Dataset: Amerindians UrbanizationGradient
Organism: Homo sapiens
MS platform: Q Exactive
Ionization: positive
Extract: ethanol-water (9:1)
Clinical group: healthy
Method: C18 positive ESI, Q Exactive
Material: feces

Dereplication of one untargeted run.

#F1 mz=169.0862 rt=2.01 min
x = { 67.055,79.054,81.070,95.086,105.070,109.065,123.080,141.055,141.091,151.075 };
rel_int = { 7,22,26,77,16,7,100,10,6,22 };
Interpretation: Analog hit: Terrein | CCCC1CC(=O)C(=O)C1=O | [M+H]+ | delta +14.0157 | +CH2. 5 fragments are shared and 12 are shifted. That gives C9H12O3 ([M+H]+). Probably one more CH2 (methylated form or homolog); the site is not known. The formula is firmer than the structure.
Assigned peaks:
m/z 151.075 C9H11O2+ (loss of H2O)
m/z 141.091 C8H13O2+ (loss of CO)
m/z 109.065 C7H9O+ (loss of C2H4O2)
m/z 105.070 C8H9+ (loss of CH2O2 + H2O)
m/z 95.086 C7H11+ (loss of C2H2O3)
m/z 81.070 C6H9+ (loss of C3H4O3)
m/z 79.054 C6H7+ (loss of C3H6O3)
m/z 67.055 C5H7+ (loss of C4H6O3)

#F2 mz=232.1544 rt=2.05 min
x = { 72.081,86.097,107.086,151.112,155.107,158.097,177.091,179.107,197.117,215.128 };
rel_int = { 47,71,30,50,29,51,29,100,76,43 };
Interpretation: Ion formula C11H22NO4+; adduct and structure open. (p = 1.00).
Assigned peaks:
m/z 215.128 C11H19O4+ (loss of NH3)
m/z 197.117 C11H17O3+ (loss of H2O + NH3)
m/z 179.107 C11H15O2+ (loss of 2 H2O + NH3)
m/z 155.107 C9H15O2+ (loss of C2H7NO2)
m/z 151.112 C10H15O+ (loss of CH7NO3)
m/z 107.086 C8H11+ (loss of C3H11NO4)

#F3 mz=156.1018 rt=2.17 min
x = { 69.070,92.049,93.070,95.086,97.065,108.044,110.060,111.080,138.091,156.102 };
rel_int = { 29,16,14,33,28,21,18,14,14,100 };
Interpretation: Ion formula C8H14NO2+; adduct and structure open. (p = 0.99).
Assigned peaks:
m/z 156.102 precursor
m/z 138.091 C8H12NO+ (loss of H2O)
m/z 111.080 C7H11O+ (loss of CH3NO)
m/z 110.060 C6H8NO+ (loss of C2H6O)
m/z 108.044 C6H6NO+ (loss of C2H8O)
m/z 97.065 C6H9O+ (loss of C2H5NO)
m/z 95.086 C7H11+ (loss of CH3NO2)
m/z 93.070 C7H9+ (loss of CH5NO2)
m/z 92.049 C6H6N+ (loss of C2H8O2)
m/z 69.070 C5H9+ (loss of C3H5NO2)

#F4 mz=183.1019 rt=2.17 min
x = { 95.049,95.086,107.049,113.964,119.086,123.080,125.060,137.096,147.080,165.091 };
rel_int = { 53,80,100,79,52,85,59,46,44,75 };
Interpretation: Ion formula C10H15O3+; adduct and structure open. (p = 1.00).
Assigned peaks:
m/z 165.091 C10H13O2+ (loss of H2O)
m/z 147.080 C10H11O+ (loss of 2 H2O)
m/z 137.096 C9H13O+ (loss of CH2O2)
m/z 125.060 C7H9O2+ (loss of C3H6O)
m/z 119.086 C9H11+ (loss of CH2O2 + H2O)
m/z 107.049 C7H7O+ (loss of C3H8O2)
m/z 95.086 C7H11+ (loss of C3H4O3)
m/z 95.049 C6H7O+ (loss of C4H8O2)

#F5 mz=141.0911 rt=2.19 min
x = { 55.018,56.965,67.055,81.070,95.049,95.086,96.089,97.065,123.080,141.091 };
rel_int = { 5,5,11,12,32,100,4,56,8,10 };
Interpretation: Ion formula C8H13O2+; adduct and structure open. (p = 0.99).
Assigned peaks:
m/z 141.091 precursor
m/z 97.065 C6H9O+ (loss of C2H4O)
m/z 95.086 C7H11+ (loss of CH2O2)
m/z 95.049 C6H7O+ (loss of C2H6O)
m/z 81.070 C6H9+ (loss of C2H4O2)
m/z 67.055 C5H7+ (loss of C3H6O2)
m/z 55.018 C3H3O+ (loss of C5H10O)

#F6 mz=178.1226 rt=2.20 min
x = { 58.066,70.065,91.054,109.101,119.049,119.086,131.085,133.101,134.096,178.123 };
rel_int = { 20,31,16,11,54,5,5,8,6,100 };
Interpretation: Ion formula C11H16NO+; adduct and structure open. (p = 1.00).
Possible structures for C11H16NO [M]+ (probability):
(2-formylphenyl)methyl-trimethylazanium, C[N+](C)(C)Cc1ccccc1C=O (16%)
trimethyl(phenacyl)azanium, C[N+](C)(C)CC(=O)c1ccccc1 (9%)
(3-formylphenyl)methyl-trimethylazanium, C[N+](C)(C)Cc1cccc(C=O)c1 (6%)
something else (69%)
Assigned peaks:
m/z 178.123 precursor
m/z 134.096 C9H12N+ (loss of C2H4O)
m/z 131.085 C10H11+ (loss of CH5NO)
m/z 119.086 C9H11+ (loss of C2H5NO)
m/z 119.049 C8H7O+ (loss of C3H9N)
m/z 109.101 C8H13+ (loss of C3H3NO)
m/z 91.054 C7H7+ (loss of C4H9NO)
m/z 70.065 C4H8N+ (loss of C7H8O)
m/z 58.066 C3H8N+ (loss of C8H8O)

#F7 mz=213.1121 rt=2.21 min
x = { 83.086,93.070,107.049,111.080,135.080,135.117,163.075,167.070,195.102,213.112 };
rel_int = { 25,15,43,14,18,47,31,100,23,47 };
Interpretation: Ion formula C11H17O4+; adduct and structure open. (p = 0.99).
Assigned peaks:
m/z 213.112 precursor
m/z 195.102 C11H15O3+ (loss of H2O)
m/z 167.070 C9H11O3+ (loss of C2H6O)
m/z 163.075 C10H11O2+ (loss of CH6O2)
m/z 135.117 C10H15+ (loss of CH2O4)
m/z 135.080 C9H11O+ (loss of C2H6O3)
m/z 111.080 C7H11O+ (loss of C4H6O3)
m/z 107.049 C7H7O+ (loss of C4H10O3)
m/z 93.070 C7H9+ (loss of C4H8O4)
m/z 83.086 C6H11+ (loss of C5H6O4)

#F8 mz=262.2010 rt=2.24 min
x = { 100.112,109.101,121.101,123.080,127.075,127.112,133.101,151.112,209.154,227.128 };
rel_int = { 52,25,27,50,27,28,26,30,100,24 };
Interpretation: Ion formula C13H28NO4+; adduct and structure open. (p = 0.96).
Assigned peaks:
m/z 209.154 C13H21O2+ (loss of 2 H2O + NH3)
m/z 151.112 C10H15O+ (loss of C3H13NO3)
m/z 127.112 C8H15O+ (loss of C5H13NO3)
m/z 127.075 C7H11O2+ (loss of C6H17NO2)
m/z 109.101 C8H13+ (loss of C5H15NO4)

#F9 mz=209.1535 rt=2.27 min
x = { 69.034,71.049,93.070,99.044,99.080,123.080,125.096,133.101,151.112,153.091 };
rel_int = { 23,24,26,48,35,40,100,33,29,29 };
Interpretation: The ion is best explained as C13H21O2+. Co-elutes with F8, which gives this ion as a fragment: possibly formed in the source.
Assigned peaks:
m/z 153.091 C9H13O2+ (loss of C4H8)
m/z 151.112 C10H15O+ (loss of C3H6O)
m/z 99.080 C6H11O+ (loss of C7H10O)
m/z 99.044 C5H7O2+ (loss of C8H14)
m/z 93.070 C7H9+ (loss of C6H12O2)
m/z 71.049 C4H7O+ (loss of C9H14O)
m/z 69.034 C4H5O+ (loss of C9H16O)

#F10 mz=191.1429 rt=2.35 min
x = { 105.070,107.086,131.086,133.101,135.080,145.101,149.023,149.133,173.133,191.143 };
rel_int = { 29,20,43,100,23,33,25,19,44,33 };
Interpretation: Ion formula C13H19O+; adduct and structure open. (p = 1.00).
Assigned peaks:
m/z 191.143 precursor
m/z 173.133 C13H17+ (loss of H2O)
m/z 149.133 C11H17+ (loss of C2H2O)
m/z 145.101 C11H13+ (loss of C2H6O)
m/z 135.080 C9H11O+ (loss of C4H8)
m/z 131.086 C10H11+ (loss of C3H8O)
m/z 107.086 C8H11+ (loss of C5H8O)
m/z 105.070 C8H9+ (loss of C5H10O)

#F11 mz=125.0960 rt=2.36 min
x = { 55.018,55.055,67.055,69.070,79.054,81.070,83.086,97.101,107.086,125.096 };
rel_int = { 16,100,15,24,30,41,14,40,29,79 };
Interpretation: Ion formula C8H13O+; adduct and structure open. Possibly formed in the source. (p = 1.00).
Assigned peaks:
m/z 107.086 C8H11+ (loss of H2O)
m/z 97.101 C7H13+ (loss of CO)
m/z 83.086 C6H11+ (loss of C2H2O)
m/z 81.070 C6H9+ (loss of C2H4O)
m/z 79.054 C6H7+ (loss of C2H6O)
m/z 69.070 C5H9+ (loss of C3H4O)
m/z 67.055 C5H7+ (loss of C3H6O)
m/z 55.055 C4H7+ (loss of C4H6O)
m/z 55.018 C3H3O+ (loss of C5H10)

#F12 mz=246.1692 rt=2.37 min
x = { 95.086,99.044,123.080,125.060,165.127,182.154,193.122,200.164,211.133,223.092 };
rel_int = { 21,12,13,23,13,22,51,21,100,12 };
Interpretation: Ion formula C12H24NO4+; adduct and structure open. (p = 1.00).
Assigned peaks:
m/z 211.133 C12H19O3+ (loss of H2O + NH3)
m/z 200.164 C11H22NO2+ (loss of CH2O2)
m/z 193.122 C12H17O2+ (loss of 2 H2O + NH3)
m/z 182.154 C11H20NO+ (loss of CH2O2 + H2O)
m/z 165.127 C11H17O+ (loss of CH7NO3)
m/z 125.060 C7H9O2+ (loss of C5H15NO2)
m/z 99.044 C5H7O2+ (loss of C7H17NO2)
m/z 95.086 C7H11+ (loss of C5H13NO4)

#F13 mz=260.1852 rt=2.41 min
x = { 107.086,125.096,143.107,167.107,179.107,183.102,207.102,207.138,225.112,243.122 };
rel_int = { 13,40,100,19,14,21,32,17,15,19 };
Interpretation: Likely formula C13H22O4 ([M+NH4]+, ion C13H26NO4+). (p = 0.92).
Assigned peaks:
m/z 207.138 C13H19O2+ (loss of 2 H2O + NH3)
m/z 183.102 C10H15O3+ (loss of C3H11NO)
m/z 179.107 C11H15O2+ (loss of C2H11NO2)
m/z 167.107 C10H15O2+ (loss of C3H11NO2)
m/z 143.107 C8H15O2+ (loss of C5H11NO2)
m/z 107.086 C8H11+ (loss of C5H15NO4)

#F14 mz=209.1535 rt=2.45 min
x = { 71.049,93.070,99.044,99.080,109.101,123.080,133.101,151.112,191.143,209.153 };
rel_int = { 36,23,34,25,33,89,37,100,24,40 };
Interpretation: Ion formula C13H21O2+; adduct and structure open. (p = 1.00).
Assigned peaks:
m/z 209.153 precursor
m/z 191.143 C13H19O+ (loss of H2O)
m/z 151.112 C10H15O+ (loss of C3H6O)
m/z 109.101 C8H13+ (loss of C5H8O2)
m/z 99.080 C6H11O+ (loss of C7H10O)
m/z 99.044 C5H7O2+ (loss of C8H14)
m/z 93.070 C7H9+ (loss of C6H12O2)
m/z 71.049 C4H7O+ (loss of C9H14O)

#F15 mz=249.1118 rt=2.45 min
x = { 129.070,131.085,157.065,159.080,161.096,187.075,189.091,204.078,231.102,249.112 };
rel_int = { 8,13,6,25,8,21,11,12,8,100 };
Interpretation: Ion formula C14H17O4+; adduct and structure open. (p = 1.00).
Assigned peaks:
m/z 249.112 precursor
m/z 231.102 C14H15O3+ (loss of H2O)
m/z 204.078 C12H12O3+•
m/z 189.091 C12H13O2+ (loss of C2H4O2)
m/z 187.075 C12H11O2+ (loss of C2H6O2)
m/z 161.096 C11H13O+ (loss of C3H4O3)
m/z 159.080 C11H11O+ (loss of C3H6O3)
m/z 157.065 C11H9O+ (loss of C3H8O3)
m/z 131.085 C10H11+ (loss of C4H6O4)
m/z 129.070 C10H9+ (loss of C4H8O4)

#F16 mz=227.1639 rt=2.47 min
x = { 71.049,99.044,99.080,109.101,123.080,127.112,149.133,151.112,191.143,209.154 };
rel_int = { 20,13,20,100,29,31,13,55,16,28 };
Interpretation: Ion formula C13H23O3+; adduct and structure open. (p = 1.00).
Assigned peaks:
m/z 209.154 C13H21O2+ (loss of H2O)
m/z 191.143 C13H19O+ (loss of 2 H2O)
m/z 151.112 C10H15O+ (loss of C3H8O2)
m/z 149.133 C11H17+ (loss of C2H6O3)
m/z 127.112 C8H15O+ (loss of C5H8O2)
m/z 109.101 C8H13+ (loss of C5H10O3)
m/z 99.080 C6H11O+ (loss of C7H12O2)
m/z 99.044 C5H7O2+ (loss of C8H16O)
m/z 71.049 C4H7O+ (loss of C9H16O2)

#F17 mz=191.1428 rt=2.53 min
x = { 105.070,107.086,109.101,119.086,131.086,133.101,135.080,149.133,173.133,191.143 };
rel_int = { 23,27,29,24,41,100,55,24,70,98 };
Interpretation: Ion formula C13H19O+; adduct and structure open. (p = 1.00).
Assigned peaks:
m/z 191.143 precursor
m/z 173.133 C13H17+ (loss of H2O)
m/z 149.133 C11H17+ (loss of C2H2O)
m/z 135.080 C9H11O+ (loss of C4H8)
m/z 131.086 C10H11+ (loss of C3H8O)
m/z 119.086 C9H11+ (loss of C4H8O)
m/z 109.101 C8H13+ (loss of C5H6O)
m/z 107.086 C8H11+ (loss of C5H8O)
m/z 105.070 C8H9+ (loss of C5H10O)

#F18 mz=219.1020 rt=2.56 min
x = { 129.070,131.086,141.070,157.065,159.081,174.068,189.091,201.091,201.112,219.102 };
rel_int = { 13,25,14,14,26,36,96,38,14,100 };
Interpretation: Ion formula C13H15O3+; adduct and structure open. (p = 1.00).
Assigned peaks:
m/z 219.102 precursor
m/z 201.091 C13H13O2+ (loss of H2O)
m/z 189.091 C12H13O2+ (loss of CH2O)
m/z 174.068 C11H10O2+•
m/z 159.081 C11H11O+ (loss of C2H4O2)
m/z 157.065 C11H9O+ (loss of C2H6O2)
m/z 141.070 C11H9+ (loss of C2H6O3)
m/z 131.086 C10H11+ (loss of C3H4O3)
m/z 129.070 C10H9+ (loss of C3H6O3)

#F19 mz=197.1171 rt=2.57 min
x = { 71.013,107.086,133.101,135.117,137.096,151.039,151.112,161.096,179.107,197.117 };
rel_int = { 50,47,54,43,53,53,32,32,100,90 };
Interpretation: Ion formula C11H17O3+; adduct and structure open. (p = 1.00).
Assigned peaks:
m/z 197.117 precursor
m/z 179.107 C11H15O2+ (loss of H2O)
m/z 161.096 C11H13O+ (loss of 2 H2O)
m/z 151.112 C10H15O+ (loss of CH2O2)
m/z 137.096 C9H13O+ (loss of C2H4O2)
m/z 135.117 C10H15+ (loss of CH2O3)
m/z 107.086 C8H11+ (loss of C3H6O3)
m/z 71.013 C3H3O2+ (loss of C8H14O)

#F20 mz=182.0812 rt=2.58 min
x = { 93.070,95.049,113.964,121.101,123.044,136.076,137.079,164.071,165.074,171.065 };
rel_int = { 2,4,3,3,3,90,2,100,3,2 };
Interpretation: Ion formula C9H12NO3+; adduct and structure open. (p = 0.99).
Assigned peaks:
m/z 164.071 C9H10NO2+ (loss of H2O)
m/z 136.076 C8H10NO+ (loss of CH2O2)

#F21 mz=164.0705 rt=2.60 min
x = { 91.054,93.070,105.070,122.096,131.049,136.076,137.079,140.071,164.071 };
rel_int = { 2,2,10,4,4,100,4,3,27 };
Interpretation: Ion formula C9H10NO2+; adduct and structure open. (p = 1.00).
Possible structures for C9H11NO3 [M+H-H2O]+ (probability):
Tyrosine, NC(Cc1ccc(O)cc1)C(=O)O (30%)
something else (70%)
Assigned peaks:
m/z 164.071 precursor
m/z 136.076 C8H10NO+ (loss of CO)
m/z 105.070 C8H9+ (loss of CHNO2)

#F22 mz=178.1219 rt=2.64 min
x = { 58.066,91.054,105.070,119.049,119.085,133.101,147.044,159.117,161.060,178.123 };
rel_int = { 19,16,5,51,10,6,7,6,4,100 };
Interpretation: Ion formula C11H16NO+; adduct and structure open. (p = 1.00).
Possible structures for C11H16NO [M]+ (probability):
(2-formylphenyl)methyl-trimethylazanium, C[N+](C)(C)Cc1ccccc1C=O (16%)
trimethyl(phenacyl)azanium, C[N+](C)(C)CC(=O)c1ccccc1 (9%)
(3-formylphenyl)methyl-trimethylazanium, C[N+](C)(C)Cc1cccc(C=O)c1 (6%)
something else (69%)
Assigned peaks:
m/z 178.123 precursor
m/z 119.085 C9H11+ (loss of C2H5NO)
m/z 119.049 C8H7O+ (loss of C3H9N)
m/z 105.070 C8H9+ (loss of C3H7NO)
m/z 91.054 C7H7+ (loss of C4H9NO)
m/z 58.066 C3H8N+ (loss of C8H8O)

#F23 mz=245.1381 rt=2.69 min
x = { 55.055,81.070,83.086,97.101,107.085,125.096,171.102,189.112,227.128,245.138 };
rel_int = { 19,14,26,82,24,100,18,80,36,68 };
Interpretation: Ion formula C12H21O5+; adduct and structure open. (p = 1.00).
Assigned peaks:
m/z 245.138 precursor
m/z 227.128 C12H19O4+ (loss of H2O)
m/z 189.112 C9H17O4+ (loss of C3H4O)
m/z 171.102 C9H15O3+ (loss of C3H6O2)
m/z 107.085 C8H11+ (loss of C4H10O5)
m/z 97.101 C7H13+ (loss of C5H8O5)
m/z 83.086 C6H11+ (loss of C6H10O5)
m/z 81.070 C6H9+ (loss of C6H12O5)
m/z 55.055 C4H7+ (loss of C8H14O5)

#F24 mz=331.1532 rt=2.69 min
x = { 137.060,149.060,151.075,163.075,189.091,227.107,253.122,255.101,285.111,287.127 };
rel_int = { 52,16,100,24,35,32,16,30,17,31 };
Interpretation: Ion formula C19H23O5+; adduct and structure open. (p = 1.00).
Assigned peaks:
m/z 287.127 C17H19O4+ (loss of C2H4O)
m/z 285.111 C17H17O4+ (loss of C2H6O)
m/z 255.101 C16H15O3+ (loss of C3H8O2)
m/z 253.122 C17H17O2+ (loss of C2H6O3)
m/z 227.107 C15H15O2+ (loss of C4H8O3)
m/z 189.091 C12H13O2+ (loss of C7H10O3)
m/z 163.075 C10H11O2+ (loss of C9H12O3)
m/z 151.075 C9H11O2+ (loss of C10H12O3)
m/z 149.060 C9H9O2+ (loss of C10H14O3)
m/z 137.060 C8H9O2+ (loss of C11H14O3)

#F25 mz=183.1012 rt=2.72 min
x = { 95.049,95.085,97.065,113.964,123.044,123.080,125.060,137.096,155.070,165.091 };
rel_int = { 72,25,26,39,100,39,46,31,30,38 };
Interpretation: Ion formula C10H15O3+; adduct and structure open. (p = 1.00).
Assigned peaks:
m/z 165.091 C10H13O2+ (loss of H2O)
m/z 155.070 C8H11O3+ (loss of C2H4)
m/z 137.096 C9H13O+ (loss of CH2O2)
m/z 125.060 C7H9O2+ (loss of C3H6O)
m/z 123.044 C7H7O2+ (loss of C3H8O)
m/z 97.065 C6H9O+ (loss of C4H6O2)
m/z 95.085 C7H11+ (loss of C3H4O3)
m/z 95.049 C6H7O+ (loss of C4H8O2)

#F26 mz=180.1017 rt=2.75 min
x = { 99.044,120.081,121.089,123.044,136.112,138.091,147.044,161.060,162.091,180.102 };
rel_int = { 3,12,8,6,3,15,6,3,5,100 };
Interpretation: Ion formula C10H14NO2+; adduct and structure open. (p = 0.98).
Assigned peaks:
m/z 180.102 precursor
m/z 162.091 C10H12NO+ (loss of H2O)
m/z 138.091 C8H12NO+ (loss of C2H2O)
m/z 136.112 C9H14N+ (loss of CO2)
m/z 123.044 C7H7O2+ (loss of C3H7N)
m/z 120.081 C8H10N+ (loss of C2H4O2)
m/z 99.044 C5H7O2+ (loss of C5H7N)

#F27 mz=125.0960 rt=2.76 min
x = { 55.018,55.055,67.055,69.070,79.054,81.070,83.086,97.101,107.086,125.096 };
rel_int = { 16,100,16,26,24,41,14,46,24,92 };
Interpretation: Ion formula C8H13O+; adduct and structure open. (p = 1.00).
Assigned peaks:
m/z 107.086 C8H11+ (loss of H2O)
m/z 97.101 C7H13+ (loss of CO)
m/z 83.086 C6H11+ (loss of C2H2O)
m/z 81.070 C6H9+ (loss of C2H4O)
m/z 79.054 C6H7+ (loss of C2H6O)
m/z 69.070 C5H9+ (loss of C3H4O)
m/z 67.055 C5H7+ (loss of C3H6O)
m/z 55.055 C4H7+ (loss of C4H6O)
m/z 55.018 C3H3O+ (loss of C5H10)

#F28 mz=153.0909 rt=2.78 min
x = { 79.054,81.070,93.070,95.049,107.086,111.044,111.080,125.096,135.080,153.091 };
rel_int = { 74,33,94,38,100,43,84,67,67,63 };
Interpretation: Ion formula C9H13O2+; adduct and structure open. (p = 1.00).
Assigned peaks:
m/z 153.091 precursor
m/z 135.080 C9H11O+ (loss of H2O)
m/z 111.080 C7H11O+ (loss of C2H2O)
m/z 111.044 C6H7O2+ (loss of C3H6)
m/z 107.086 C8H11+ (loss of CH2O2)
m/z 95.049 C6H7O+ (loss of C3H6O)
m/z 93.070 C7H9+ (loss of C2H4O2)
m/z 81.070 C6H9+ (loss of C3H4O2)
m/z 79.054 C6H7+ (loss of C3H6O2)

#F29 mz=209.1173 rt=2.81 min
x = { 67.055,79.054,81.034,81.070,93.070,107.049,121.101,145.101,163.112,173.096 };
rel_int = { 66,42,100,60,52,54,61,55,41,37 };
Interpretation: Ion formula C12H17O3+; adduct and structure open. (p = 1.00).
Assigned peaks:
m/z 173.096 C12H13O+ (loss of 2 H2O)
m/z 163.112 C11H15O+ (loss of CH2O2)
m/z 145.101 C11H13+ (loss of CH2O2 + H2O)
m/z 107.049 C7H7O+ (loss of C5H10O2)
m/z 93.070 C7H9+ (loss of C5H8O3)
m/z 81.070 C6H9+ (loss of C6H8O3)
m/z 81.034 C5H5O+ (loss of C7H12O2)
m/z 79.054 C6H7+ (loss of C6H10O3)
m/z 67.055 C5H7+ (loss of C7H10O3)

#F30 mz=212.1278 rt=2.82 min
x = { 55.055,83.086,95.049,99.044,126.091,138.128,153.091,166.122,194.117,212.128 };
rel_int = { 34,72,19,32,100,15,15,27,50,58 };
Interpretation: Ion formula C11H18NO3+; adduct and structure open. (p = 1.00).
Assigned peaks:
m/z 212.128 precursor
m/z 194.117 C11H16NO2+ (loss of H2O)
m/z 166.122 C10H16NO+ (loss of CH2O2)
m/z 153.091 C9H13O2+ (loss of C2H5NO)
m/z 138.128 C9H16N+ (loss of C2H2O3)
m/z 126.091 C7H12NO+ (loss of C4H6O2)
m/z 99.044 C5H7O2+ (loss of C6H11NO)
m/z 95.049 C6H7O+ (loss of C5H11NO2)
m/z 83.086 C6H11+ (loss of C5H7NO3)
m/z 55.055 C4H7+ (loss of C7H11NO3)
